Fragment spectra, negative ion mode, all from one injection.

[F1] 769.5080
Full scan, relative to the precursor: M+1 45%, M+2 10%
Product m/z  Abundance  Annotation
769.5085  268  C42H74O10P- (precursor)
415.2285  28
350.7869  16
281.2494  38
280.2376  27
279.2335  999  C18H31O2-
277.2169  18
206.8463  15
193.9044  13
190.8591  15
171.0707  15
152.9965  62  C3H6O5P-
145.9390  15
100.9653  18
95.0328  12
89.8699  16
78.9593  40  O3P-
Call: Level 3: PG 18:2_18:2 | C42H75O10P | [M-H]-. RT = 12.8 min Energy setting: 40.

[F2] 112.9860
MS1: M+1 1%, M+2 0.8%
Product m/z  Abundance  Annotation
107.9564  112
84.9909  145  CF3O- (loss of CO)
68.9959  999  CF3- (loss of CO2)
Call: C2F3O2-; most likely C2HF3O2 as [M-H]-. No structure assigned. Estimated probability 0.98. RT = 12.9 min Energy setting: 40.
Ranked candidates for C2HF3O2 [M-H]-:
- Trifluoroacetic acid, O=C(O)C(F)(F)F (0.47)
- 2,2-difluoro-2-hydroxyacetyl fluoride, O=C(F)C(O)(F)F (0.18)
- not listed (0.35)

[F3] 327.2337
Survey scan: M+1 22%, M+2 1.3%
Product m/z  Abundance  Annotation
327.2338  999  C22H31O2- (precursor)
283.2436  555  C21H31- (loss of CO2)
259.7119  57
229.1961  103  C17H25- (loss of C5H6O2)
195.9411  54
135.9906  51
126.8412  49
86.8899  49
59.0139  270  C2H3O2-
Call: Lipid FA 22:6 (C22H32O2, [M-H]-); chains and positions are not fixed. Estimated probability 0.93. RT = 12.9 min Energy setting: 40.

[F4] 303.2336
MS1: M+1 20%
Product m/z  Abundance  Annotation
303.2336  999  C20H31O2- (precursor)
259.2436  88  C19H31- (loss of CO2)
119.0202  19
90.9088  20
59.0139  72  C2H3O2-
Call: Composition C20H31O2-; not identified further. Class: Fatty Acyls. May be an in-source fragment. Estimated probability 0.98. RT = 12.7 min Energy setting: 40.

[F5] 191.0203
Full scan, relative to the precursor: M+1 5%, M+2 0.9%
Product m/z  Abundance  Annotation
191.0203  122  C6H7O7- (precursor)
173.0102  26  C6H5O6- (loss of H2O)
162.8940  83
160.8275  22
146.9395  31
146.8992  62
138.0206  19
129.0196  68  C5H5O4- (loss of CH2O3)
115.8783  24
112.0125  31
111.0091  999  C5H3O3- (loss of CH4O4)
102.9490  134
87.0090  495  C3H3O3- (loss of C3H4O4)
85.0297  321  C4H5O2- (loss of C2H2O5)
71.9420  18
70.8781  21
65.0176  20
57.0346  54  C3H5O- (loss of C3H2O6)
Call: C6H8O7, seen as [M-H]-. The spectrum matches Citric acid, O=C(O)CC(O)(CC(=O)O)C(=O)O (MSI level 2). (Organic acids and derivatives / Carboxylic acids and derivatives). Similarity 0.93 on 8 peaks. RT = 12.9 min Energy setting: 40.

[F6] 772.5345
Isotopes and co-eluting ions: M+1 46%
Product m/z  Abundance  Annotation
772.5349  278  C45H75NO7P- (precursor)
462.3000  168
444.2892  67  C23H43NO5P-
327.2339  999
327.2101  16
303.7931  32
283.2438  343  C21H31-
280.2367  19
279.2334  20
265.2539  49  C18H33O-
249.1865  13
229.1968  44  C17H25-
196.0388  65  C5H11NO5P-
188.0794  11
177.1657  16
163.0172  27
140.0123  104  C2H7NO4P-
122.0018  19
121.1027  12
78.9593  408  O3P-
59.0139  63  C2H3O2-
Call: C45H75NO7P-; most likely C45H76NO7P as [M-H]-. No structure assigned. Class: Glycerophospholipids. Estimated probability 1.00. RT = 12.7 min Energy setting: 40.

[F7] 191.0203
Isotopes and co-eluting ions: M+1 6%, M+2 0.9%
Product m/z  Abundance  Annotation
191.0201  154  C6H7O7- (precursor)
162.8940  108
147.0304  24
146.9394  57
146.8991  103
129.0200  51  C5H5O4- (loss of CH2O3)
111.0091  999  C5H3O3- (loss of CH4O4)
102.9491  234
87.9253  24
87.0090  438  C3H3O3- (loss of C3H4O4)
85.0297  300  C4H5O2- (loss of C2H2O5)
78.9593  52
57.0346  55  C3H5O- (loss of C3H2O6)
Call: Neutral formula C6H8O7 ([M-H]-); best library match Citric acid, SMILES O=C(O)CC(O)(CC(=O)O)C(=O)O. Class: Organic acids and derivatives > Carboxylic acids and derivatives. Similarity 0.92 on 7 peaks. RT = 13.2 min Energy setting: 40.

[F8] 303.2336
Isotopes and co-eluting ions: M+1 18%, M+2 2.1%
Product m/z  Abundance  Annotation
303.2337  999  C20H31O2- (precursor)
259.2437  102  C19H31- (loss of CO2)
59.0138  65  C2H3O2-
58.9808  18
52.9171  20
Call: Composition C20H31O2-; not identified further. Class: Fatty Acyls. May be an in-source fragment. Estimated probability 0.97. RT = 12.8 min Energy setting: 40.

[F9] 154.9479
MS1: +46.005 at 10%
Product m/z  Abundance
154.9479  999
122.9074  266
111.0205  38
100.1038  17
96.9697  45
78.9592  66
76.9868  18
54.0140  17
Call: No annotation. RT = 13.1 min Energy setting: 40.

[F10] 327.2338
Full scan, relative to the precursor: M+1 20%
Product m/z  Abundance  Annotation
327.2338  999  C22H31O2- (precursor)
283.2437  736  C21H31- (loss of CO2)
259.1018  66
229.1964  133  C17H25- (loss of C5H6O2)
177.8429  66
163.1079  61
88.8890  55
59.0139  281  C2H3O2-
54.9552  54
Call: Lipid FA 22:6 (C22H32O2, [M-H]-); chains and positions are not fixed. Estimated probability 0.94. RT = 12.8 min Energy setting: 40.

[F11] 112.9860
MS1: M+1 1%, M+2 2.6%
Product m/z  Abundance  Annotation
79.9576  806
68.9959  999  CF3- (loss of CO2)
Call: C2F3O2-; most likely C2HF3O2 as [M-H]-. No structure assigned. Class: Carboxylic acids and derivatives. Estimated probability 0.96. RT = 13.1 min Energy setting: 40.
Ranked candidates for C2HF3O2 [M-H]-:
- Trifluoroacetic acid, O=C(O)C(F)(F)F (0.30)
- 2,2-difluoro-2-hydroxyacetyl fluoride, O=C(F)C(O)(F)F (0.06)
- not listed (0.64)

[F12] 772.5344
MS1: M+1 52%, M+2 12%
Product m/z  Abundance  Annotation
772.5345  276  C45H75NO7P- (precursor)
565.2875  31
462.3000  201
444.2894  47  C23H43NO5P-
418.7832  26
327.2335  999
322.9574  27
283.2435  336  C21H31-
270.9567  30
265.2542  53  C18H33O-
229.1965  39
208.9777  26
196.0386  63  C5H11NO5P-
166.8954  25
163.0175  30
140.0124  102  C2H7NO4P-
137.0022  28
81.0369  36
78.9592  381  O3P-
72.9748  28
64.9113  29
59.0139  60  C2H3O2-
Call: C45H75NO7P-; most likely C45H76NO7P as [M-H]-. No structure assigned. Class: Glycerophospholipids. Estimated probability 1.00. RT = 12.8 min Energy setting: 40.

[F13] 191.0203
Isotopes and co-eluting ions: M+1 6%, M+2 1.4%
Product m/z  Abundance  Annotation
191.0204  157  C6H7O7- (precursor)
162.8942  91
146.9393  51
146.8990  112
129.0198  37  C5H5O4- (loss of CH2O3)
123.9470  19
112.0127  37
111.0091  999  C5H3O3- (loss of CH4O4)
102.9492  138
91.0076  17
87.9256  31
87.0090  462  C3H3O3- (loss of C3H4O4)
85.0298  265  C4H5O2- (loss of C2H2O5)
78.9592  31
72.9934  17
69.0868  19
67.0191  27
57.0347  52  C3H5O- (loss of C3H2O6)
Call: Neutral formula C6H8O7 ([M-H]-); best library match Citric acid, SMILES O=C(O)CC(O)(CC(=O)O)C(=O)O. Class: Organic acids and derivatives > Carboxylic acids and derivatives. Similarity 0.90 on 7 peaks. RT = 13.0 min Energy setting: 40.

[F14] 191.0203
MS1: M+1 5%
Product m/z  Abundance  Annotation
191.0204  158  C6H7O7- (precursor)
179.9201  21
173.0097  32  C6H5O6- (loss of H2O)
162.8941  74
146.9390  58
146.8992  101
129.0196  73  C5H5O4- (loss of CH2O3)
119.0554  20
111.0521  25
111.0091  999  C5H3O3- (loss of CH4O4)
104.0170  20
102.9490  186
87.9256  36
87.0089  534  C3H3O3- (loss of C3H4O4)
85.0297  267  C4H5O2- (loss of C2H2O5)
81.0274  20
78.9592  42
65.9540  20
58.9590  25
57.0346  47  C3H5O- (loss of C3H2O6)
Call: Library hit: Citric acid; C6H8O7; [M-H]-; OC(=O)CC(O)(CC(=O)O)C(=O)O. Compound class: Organic acids and derivatives / Carboxylic acids and derivatives. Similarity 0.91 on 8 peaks. RT = 13.1 min Energy setting: 40.

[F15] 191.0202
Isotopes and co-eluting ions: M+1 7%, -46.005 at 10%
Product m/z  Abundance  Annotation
191.0199  137  C6H7O7- (precursor)
162.8938  77
146.9391  87
146.8991  88
129.0196  44  C5H5O4- (loss of CH2O3)
111.0091  999  C5H3O3- (loss of CH4O4)
102.9491  313
87.9257  33
87.0090  423  C3H3O3- (loss of C3H4O4)
85.8708  26
85.0297  296  C4H5O2- (loss of C2H2O5)
78.9593  39
57.0346  34  C3H5O- (loss of C3H2O6)
50.0070  25
Call: Level 2: Citric acid | C6H8O7 | [M-H]- | O=C(O)CC(O)(CC(=O)O)C(=O)O. Compound class: Organic acids and derivatives > Carboxylic acids and derivatives. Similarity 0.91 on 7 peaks. RT = 13.2 min Energy setting: 40.

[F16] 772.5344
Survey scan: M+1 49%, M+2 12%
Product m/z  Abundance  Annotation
772.5343  284  C45H75NO7P- (precursor)
722.9426  14
530.5411  13
462.3001  181
444.2893  53  C23H43NO5P-
327.2338  999
303.8105  28
303.7904  29
296.7096  13
292.7184  14
283.2437  325  C21H31-
265.2539  34
229.1968  49  C17H25-
196.0383  76  C5H11NO5P-
163.0174  16
140.0125  95  C2H7NO4P-
122.0015  20
121.1026  16
84.9924  14
78.9592  384  O3P-
70.9779  13
59.0139  45  C2H3O2-
Call: C45H75NO7P-; most likely C45H76NO7P as [M-H]-. No structure assigned. Class: Glycerophospholipids. Estimated probability 1.00. RT = 12.8 min Energy setting: 40.

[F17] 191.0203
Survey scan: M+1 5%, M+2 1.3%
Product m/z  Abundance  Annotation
191.0202  147  C6H7O7- (precursor)
162.8938  107
146.9391  22
146.8989  120
129.0198  61  C5H5O4- (loss of CH2O3)
112.0124  21
111.0091  999  C5H3O3- (loss of CH4O4)
102.9491  145
87.9257  26
87.0090  466  C3H3O3- (loss of C3H4O4)
85.0297  280  C4H5O2- (loss of C2H2O5)
67.0190  24
57.0346  44  C3H5O- (loss of C3H2O6)
Call: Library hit: Citric acid; C6H8O7; [M-H]-; O=C(O)CC(O)(CC(=O)O)C(=O)O. A positional isomer or stereoisomer could give the same spectrum. Class: Carboxylic acids and derivatives. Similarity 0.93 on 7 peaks. RT = 13.0 min Energy setting: 40.

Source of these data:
Sample origin: Homo sapiens
Instrument: Thermo Q Exactive HF-X Orbitrap
Treatment: beta-glucan plus physiologic carbon sources
Method: reversed phase C18, negative mode
Material: monocytes (cultured cells)
Sample: sample source: Cultured cells; chromatography: Reversed phase; ACQUITY UPLC BEH C18 (100 x 2.1mm,1.7um)
Data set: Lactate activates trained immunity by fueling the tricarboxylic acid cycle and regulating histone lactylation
